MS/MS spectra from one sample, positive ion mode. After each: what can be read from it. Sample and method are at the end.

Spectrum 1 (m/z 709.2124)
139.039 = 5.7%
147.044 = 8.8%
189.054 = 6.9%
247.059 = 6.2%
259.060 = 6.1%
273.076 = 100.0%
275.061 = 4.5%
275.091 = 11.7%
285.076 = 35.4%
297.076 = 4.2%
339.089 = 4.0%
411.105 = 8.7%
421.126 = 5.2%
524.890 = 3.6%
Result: Ion C36H37O15+, likely [M+H]+ of C36H36O15; structure open. Likely class: Flavonoids. It comes off at 273 s.
Possible structures for C36H36O15 [M+H]+ (probability): 0.12 OCC1OC(Oc2cc(O)cc3c2C(c2c(O)cc(O)c4c2OC(c2ccc(O)c(O)c2)CC4)CC(c2ccc(O)c(O)c2)O3)C(O)C(O)C1O (in silico); 0.88 none of these
Assigned peaks: 139.039 C7H7O3+; 147.044 C9H7O2+; 189.054 C11H9O3+; 247.059 C13H11O5+; 259.060 C14H11O5+; 273.076 C15H13O5+; 275.061 C7H15O11+; 275.091 C15H15O5+; 285.076 C16H13O5+; 297.076 C17H13O5+

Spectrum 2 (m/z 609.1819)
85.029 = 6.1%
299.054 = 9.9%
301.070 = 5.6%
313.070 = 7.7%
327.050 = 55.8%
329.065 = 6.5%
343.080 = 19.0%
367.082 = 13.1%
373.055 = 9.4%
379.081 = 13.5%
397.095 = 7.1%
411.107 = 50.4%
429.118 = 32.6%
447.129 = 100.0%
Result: Ion C28H33O15+, likely [M+H]+ of C28H32O15; structure open. It comes off at 273 s.
Assigned peaks: 85.029 C4H5O2+; 299.054 C16H11O6+; 301.070 C16H13O6+; 313.070 C17H13O6+; 327.050 C17H11O7+; 329.065 C17H13O7+; 343.080 C18H15O7+; 367.082 C20H15O7+; 373.055 C18H13O9+; 411.107 C22H19O8+; 429.118 C22H21O9+; 447.129 C22H23O10+

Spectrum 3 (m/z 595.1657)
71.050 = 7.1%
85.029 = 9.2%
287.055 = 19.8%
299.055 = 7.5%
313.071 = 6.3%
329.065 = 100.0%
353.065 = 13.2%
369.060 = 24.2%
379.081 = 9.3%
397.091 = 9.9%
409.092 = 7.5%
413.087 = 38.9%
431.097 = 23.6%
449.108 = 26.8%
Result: Composition C27H31O15+; not identified further. It comes off at 274 s.
Assigned peaks: 71.050 C4H7O+; 85.029 C4H5O2+; 287.055 C15H11O6+; 299.055 C16H11O6+; 313.071 C17H13O6+; 329.065 C17H13O7+; 353.065 C19H13O7+; 369.060 C19H13O8+; 397.091 C21H17O8+; 413.087 C21H17O9+; 431.097 C21H19O10+; 449.108 C21H21O11+

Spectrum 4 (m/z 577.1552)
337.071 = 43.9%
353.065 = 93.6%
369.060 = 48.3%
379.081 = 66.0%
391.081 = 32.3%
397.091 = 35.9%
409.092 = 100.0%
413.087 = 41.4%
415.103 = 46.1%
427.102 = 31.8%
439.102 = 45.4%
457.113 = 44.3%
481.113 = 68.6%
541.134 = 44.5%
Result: Ion C27H29O14+, likely [M+H]+ of C27H28O14; structure open. Likely class: Flavonoids. It comes off at 274 s.
Assigned peaks: 337.071 C19H13O6+; 353.065 C19H13O7+; 369.060 C19H13O8+; 379.081 C21H15O7+; 397.091 C21H17O8+; 409.092 C22H17O8+; 413.087 C21H17O9+; 415.103 C21H19O9+; 427.102 C22H19O9+; 439.102 C23H19O9+; 457.113 C23H21O10+; 481.113 C25H21O10+ (C2H8O4 lost); 541.134 C27H25O12+ (2 H2O lost)

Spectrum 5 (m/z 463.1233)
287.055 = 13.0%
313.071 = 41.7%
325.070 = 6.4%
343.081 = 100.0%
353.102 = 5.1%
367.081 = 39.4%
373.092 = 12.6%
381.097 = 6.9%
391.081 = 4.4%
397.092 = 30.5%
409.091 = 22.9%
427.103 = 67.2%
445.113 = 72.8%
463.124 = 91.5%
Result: Composition C22H23O11+; not identified further. Likely class: Flavonoids. It comes off at 275 s.
Assigned peaks: 287.055 C15H11O6+; 313.071 C17H13O6+; 325.070 C18H13O6+; 343.081 C18H15O7+; 353.102 C20H17O6+; 367.081 C20H15O7+ (C2H8O4 lost); 373.092 C19H17O8+ (C3H6O3 lost); 381.097 C21H17O7+ (CH6O4 lost); 391.081 C22H15O7+ (H8O4 lost); 397.092 C21H17O8+ (CH6O3 lost); 409.091 C22H17O8+ (3 H2O lost); 427.103 C22H19O9+ (2 H2O lost); 445.113 C22H21O10+ (H2O lost); 463.124 C22H23O11+ precursor

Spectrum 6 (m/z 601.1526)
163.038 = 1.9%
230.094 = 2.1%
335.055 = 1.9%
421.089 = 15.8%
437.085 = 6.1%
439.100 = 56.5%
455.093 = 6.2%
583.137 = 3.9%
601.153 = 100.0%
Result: Ion C27H30NaO14+, likely [M+Na]+ of C27H30O14; structure open. Likely class: Flavonoids. It comes off at 275 s.
Assigned peaks: 421.089 C21H18NaO8+; 437.085 C21H18NaO9+; 439.100 C21H20NaO9+; 455.093 C21H20NaO10+; 601.153 C27H30NaO14+ precursor

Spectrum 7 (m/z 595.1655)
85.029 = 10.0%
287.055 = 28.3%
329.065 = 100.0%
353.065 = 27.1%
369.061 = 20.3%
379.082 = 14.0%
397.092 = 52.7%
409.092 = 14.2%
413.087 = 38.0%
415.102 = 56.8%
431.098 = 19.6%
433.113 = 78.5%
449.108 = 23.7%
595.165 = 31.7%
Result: Composition C27H31O15+; not identified further. It comes off at 275 s.
Assigned peaks: 85.029 C4H5O2+; 287.055 C15H11O6+; 329.065 C17H13O7+; 353.065 C19H13O7+; 369.061 C19H13O8+; 397.092 C21H17O8+; 413.087 C21H17O9+; 415.102 C21H19O9+; 431.098 C21H19O10+; 433.113 C21H21O10+; 449.108 C21H21O11+; 595.165 C27H31O15+ precursor

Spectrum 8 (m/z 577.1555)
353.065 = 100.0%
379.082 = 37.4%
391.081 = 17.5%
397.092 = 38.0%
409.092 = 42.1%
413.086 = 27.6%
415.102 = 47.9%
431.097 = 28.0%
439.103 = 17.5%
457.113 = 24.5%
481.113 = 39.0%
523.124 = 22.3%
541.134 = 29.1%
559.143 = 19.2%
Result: Ion C27H29O14+, likely [M+H]+ of C27H28O14; structure open. Likely class: Flavonoids. It comes off at 276 s.
Assigned peaks: 353.065 C19H13O7+; 379.082 C21H15O7+; 397.092 C21H17O8+; 409.092 C22H17O8+; 413.086 C21H17O9+; 415.102 C21H19O9+; 431.097 C21H19O10+; 439.103 C23H19O9+; 457.113 C23H21O10+; 481.113 C25H21O10+ (C2H8O4 lost); 523.124 C27H23O11+ (3 H2O lost); 541.134 C27H25O12+ (2 H2O lost); 559.143 C27H27O13+ (H2O lost)

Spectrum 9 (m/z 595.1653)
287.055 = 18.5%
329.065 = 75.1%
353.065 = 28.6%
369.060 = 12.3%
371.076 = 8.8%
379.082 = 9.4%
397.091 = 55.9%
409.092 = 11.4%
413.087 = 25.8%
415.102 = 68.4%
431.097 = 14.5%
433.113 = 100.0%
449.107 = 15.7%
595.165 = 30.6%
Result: Composition C27H31O15+; not identified further. It comes off at 276 s.
Assigned peaks: 287.055 C15H11O6+; 329.065 C17H13O7+; 353.065 C19H13O7+; 369.060 C19H13O8+; 371.076 C19H15O8+; 397.091 C21H17O8+; 413.087 C21H17O9+; 415.102 C21H19O9+; 431.097 C21H19O10+; 433.113 C21H21O10+; 449.107 C21H21O11+; 595.165 C27H31O15+ precursor

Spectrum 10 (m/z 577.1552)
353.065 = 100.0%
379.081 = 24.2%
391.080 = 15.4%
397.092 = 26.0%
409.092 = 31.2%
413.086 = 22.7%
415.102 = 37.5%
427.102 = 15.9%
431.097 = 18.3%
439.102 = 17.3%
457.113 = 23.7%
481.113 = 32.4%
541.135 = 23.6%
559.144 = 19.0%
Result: Ion C27H29O14+, likely [M+H]+ of C27H28O14; structure open. It comes off at 277 s.
Assigned peaks: 353.065 C19H13O7+; 379.081 C21H15O7+; 397.092 C21H17O8+; 409.092 C22H17O8+; 413.086 C21H17O9+; 415.102 C21H19O9+; 427.102 C22H19O9+; 431.097 C21H19O10+; 439.102 C23H19O9+; 457.113 C23H21O10+; 481.113 C25H21O10+ (C2H8O4 lost); 541.135 C27H25O12+ (2 H2O lost); 559.144 C27H27O13+ (H2O lost)

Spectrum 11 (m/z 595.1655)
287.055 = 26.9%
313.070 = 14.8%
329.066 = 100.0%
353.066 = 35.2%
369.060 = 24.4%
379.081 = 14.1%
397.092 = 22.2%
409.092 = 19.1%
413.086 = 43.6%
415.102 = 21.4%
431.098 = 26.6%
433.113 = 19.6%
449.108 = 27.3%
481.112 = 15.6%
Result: Composition C27H31O15+; not identified further. It comes off at 278 s.
Assigned peaks: 287.055 C15H11O6+; 313.070 C17H13O6+; 329.066 C17H13O7+; 353.066 C19H13O7+; 369.060 C19H13O8+; 397.092 C21H17O8+; 413.086 C21H17O9+; 415.102 C21H19O9+; 431.098 C21H19O10+; 433.113 C21H21O10+; 449.108 C21H21O11+; 481.112 C25H21O10+

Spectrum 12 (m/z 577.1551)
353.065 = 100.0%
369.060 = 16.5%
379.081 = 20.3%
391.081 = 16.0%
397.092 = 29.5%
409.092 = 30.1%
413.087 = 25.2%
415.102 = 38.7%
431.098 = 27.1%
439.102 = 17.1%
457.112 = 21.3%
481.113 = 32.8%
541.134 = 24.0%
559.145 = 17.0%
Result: Ion C27H29O14+, likely [M+H]+ of C27H28O14; structure open. It comes off at 278 s.
Assigned peaks: 353.065 C19H13O7+; 369.060 C19H13O8+; 379.081 C21H15O7+; 397.092 C21H17O8+; 409.092 C22H17O8+; 413.087 C21H17O9+; 415.102 C21H19O9+; 431.098 C21H19O10+; 439.102 C23H19O9+; 457.112 C23H21O10+; 481.113 C25H21O10+ (C2H8O4 lost); 541.134 C27H25O12+ (2 H2O lost); 559.145 C27H27O13+ (H2O lost)

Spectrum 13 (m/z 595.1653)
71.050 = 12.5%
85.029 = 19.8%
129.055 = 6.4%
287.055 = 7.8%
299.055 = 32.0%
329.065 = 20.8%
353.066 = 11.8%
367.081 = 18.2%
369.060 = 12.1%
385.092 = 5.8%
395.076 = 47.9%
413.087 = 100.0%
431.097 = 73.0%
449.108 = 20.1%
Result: Composition C27H31O15+; not identified further. Likely class: Flavonoids. It comes off at 279 s.
Assigned peaks: 71.050 C4H7O+; 85.029 C4H5O2+; 129.055 C6H9O3+; 287.055 C15H11O6+; 299.055 C16H11O6+; 329.065 C17H13O7+; 353.066 C19H13O7+; 367.081 C20H15O7+; 369.060 C19H13O8+; 385.092 C20H17O8+; 413.087 C21H17O9+; 431.097 C21H19O10+; 449.108 C21H21O11+

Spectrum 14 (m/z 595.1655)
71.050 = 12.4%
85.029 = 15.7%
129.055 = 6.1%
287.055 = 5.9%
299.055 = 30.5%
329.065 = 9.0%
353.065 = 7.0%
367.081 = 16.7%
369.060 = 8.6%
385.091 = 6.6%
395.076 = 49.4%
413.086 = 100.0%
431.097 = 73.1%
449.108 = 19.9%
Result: Composition C27H31O15+; not identified further. Likely class: Flavonoids. It comes off at 280 s.
Assigned peaks: 71.050 C4H7O+; 85.029 C4H5O2+; 129.055 C6H9O3+; 287.055 C15H11O6+; 299.055 C16H11O6+; 329.065 C17H13O7+; 353.065 C19H13O7+; 367.081 C20H15O7+; 369.060 C19H13O8+; 385.091 C20H17O8+; 413.086 C21H17O9+; 431.097 C21H19O10+; 449.108 C21H21O11+

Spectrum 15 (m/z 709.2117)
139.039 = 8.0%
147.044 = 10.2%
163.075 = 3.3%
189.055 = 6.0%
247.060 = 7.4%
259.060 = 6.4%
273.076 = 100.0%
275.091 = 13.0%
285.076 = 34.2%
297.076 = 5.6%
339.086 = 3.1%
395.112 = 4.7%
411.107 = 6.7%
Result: Ion C36H37O15+, likely [M+H]+ of C36H36O15; structure open. Likely class: Flavonoids. It comes off at 281 s.
Possible structures for C36H36O15 [M+H]+ (probability): 0.12 OCC1OC(Oc2cc(O)cc3c2C(c2c(O)cc(O)c4c2OC(c2ccc(O)c(O)c2)CC4)CC(c2ccc(O)c(O)c2)O3)C(O)C(O)C1O (in silico); 0.88 none of these
Assigned peaks: 139.039 C7H7O3+; 147.044 C9H7O2+; 189.055 C11H9O3+; 247.060 C13H11O5+; 259.060 C14H11O5+; 273.076 C15H13O5+; 275.091 C15H15O5+; 285.076 C16H13O5+; 297.076 C17H13O5+; 395.112 C22H19O7+; 411.107 C22H19O8+

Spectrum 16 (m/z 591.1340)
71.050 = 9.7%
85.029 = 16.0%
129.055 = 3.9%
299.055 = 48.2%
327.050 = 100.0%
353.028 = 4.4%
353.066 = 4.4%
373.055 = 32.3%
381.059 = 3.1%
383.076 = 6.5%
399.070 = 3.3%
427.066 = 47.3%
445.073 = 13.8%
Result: Ion C27H27O15+, likely [M+H]+ of C27H26O15; structure open. It comes off at 281 s.
Assigned peaks: 71.050 C4H7O+; 85.029 C4H5O2+; 299.055 C16H11O6+; 327.050 C17H11O7+; 353.066 C19H13O7+; 373.055 C18H13O9+; 383.076 C20H15O8+; 427.066 C21H15O10+

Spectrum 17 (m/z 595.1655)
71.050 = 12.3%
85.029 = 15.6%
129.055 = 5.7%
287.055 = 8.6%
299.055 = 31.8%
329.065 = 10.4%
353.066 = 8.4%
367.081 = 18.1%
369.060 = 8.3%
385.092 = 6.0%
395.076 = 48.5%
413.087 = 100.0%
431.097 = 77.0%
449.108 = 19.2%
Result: Composition C27H31O15+; not identified further. Likely class: Flavonoids. It comes off at 281 s.
Assigned peaks: 71.050 C4H7O+; 85.029 C4H5O2+; 129.055 C6H9O3+; 287.055 C15H11O6+; 299.055 C16H11O6+; 329.065 C17H13O7+; 353.066 C19H13O7+; 367.081 C20H15O7+; 369.060 C19H13O8+; 385.092 C20H17O8+; 413.087 C21H17O9+; 431.097 C21H19O10+; 449.108 C21H21O11+

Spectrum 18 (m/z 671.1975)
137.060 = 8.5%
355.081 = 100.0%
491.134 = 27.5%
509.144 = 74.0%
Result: Composition C33H35O15+; not identified further. It comes off at 282 s.
Assigned peaks: 137.060 C8H9O2+; 355.081 C19H15O7+; 491.134 C27H23O9+; 509.144 C27H25O10+

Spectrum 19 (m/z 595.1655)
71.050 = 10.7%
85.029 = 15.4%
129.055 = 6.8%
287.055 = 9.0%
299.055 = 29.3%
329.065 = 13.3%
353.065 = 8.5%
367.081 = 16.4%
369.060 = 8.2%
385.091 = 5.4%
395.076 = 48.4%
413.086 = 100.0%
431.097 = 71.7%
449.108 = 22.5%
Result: Composition C27H31O15+; not identified further. Likely class: Flavonoids. It comes off at 283 s.
Assigned peaks: 71.050 C4H7O+; 85.029 C4H5O2+; 129.055 C6H9O3+; 287.055 C15H11O6+; 299.055 C16H11O6+; 329.065 C17H13O7+; 353.065 C19H13O7+; 367.081 C20H15O7+; 369.060 C19H13O8+; 385.091 C20H17O8+; 413.086 C21H17O9+; 431.097 C21H19O10+; 449.108 C21H21O11+

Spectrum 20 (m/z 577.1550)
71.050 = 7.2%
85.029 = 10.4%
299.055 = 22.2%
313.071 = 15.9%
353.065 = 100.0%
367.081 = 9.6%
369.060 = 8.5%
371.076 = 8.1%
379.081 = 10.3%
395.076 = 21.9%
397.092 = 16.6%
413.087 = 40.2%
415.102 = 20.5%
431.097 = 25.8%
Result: Composition C27H29O14+; not identified further. Likely class: Flavonoids. It comes off at 283 s.
Assigned peaks: 71.050 C4H7O+; 85.029 C4H5O2+; 299.055 C16H11O6+; 313.071 C17H13O6+; 353.065 C19H13O7+; 367.081 C20H15O7+; 369.060 C19H13O8+; 371.076 C19H15O8+; 379.081 C21H15O7+; 395.076 C21H15O8+; 397.092 C21H17O8+; 413.087 C21H17O9+; 415.102 C21H19O9+; 431.097 C21H19O10+

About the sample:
Organism or sample type: Schizachyrium scoparium
Acquired on: Orbitrap Fusion
Setting: botanical garden, adult live plants
Material: leaf
Project: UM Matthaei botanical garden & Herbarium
Keywords: Plant peptides
